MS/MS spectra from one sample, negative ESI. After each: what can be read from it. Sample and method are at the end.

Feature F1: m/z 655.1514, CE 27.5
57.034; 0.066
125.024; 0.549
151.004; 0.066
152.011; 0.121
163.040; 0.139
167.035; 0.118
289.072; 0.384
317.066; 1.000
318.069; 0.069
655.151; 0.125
Ion C28H31O18-, likely [M-H]- of C28H32O18; structure open. Confidence 0.99.
Assigned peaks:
  57.034 = C3H5O-
  125.024 = C6H5O3-
  152.011 = C7H4O4-•
  163.040 = C9H7O3-
  167.035 = C8H7O4-
  289.072 = C15H13O6-
  317.066 = C16H13O7-
  655.151 = C28H31O18- (precursor)

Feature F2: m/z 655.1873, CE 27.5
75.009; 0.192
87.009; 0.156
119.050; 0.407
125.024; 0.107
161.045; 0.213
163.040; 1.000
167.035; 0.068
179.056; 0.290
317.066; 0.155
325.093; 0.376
Formula only (level 4): C29H36O17, [M-H]-.
Assigned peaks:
  75.009 = C2H3O3-
  87.009 = C3H3O3-
  119.050 = C8H7O-
  125.024 = C6H5O3-
  161.045 = C6H9O5-
  163.040 = C9H7O3-
  167.035 = C8H7O4-
  179.056 = C6H11O6-
  317.066 = C16H13O7-
  325.093 = C15H17O8-

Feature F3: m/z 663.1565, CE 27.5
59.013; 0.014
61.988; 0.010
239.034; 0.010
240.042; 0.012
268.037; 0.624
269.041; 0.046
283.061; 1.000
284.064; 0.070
Ion C30H31O17-, likely [M-H]- of C30H32O17; structure open. Confidence 0.78.
Assigned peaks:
  268.037 = C15H8O5-•
  283.061 = C16H11O5-

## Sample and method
Study organism: Robinia pseudoacacia
MS platform: Q Exactive
Dataset: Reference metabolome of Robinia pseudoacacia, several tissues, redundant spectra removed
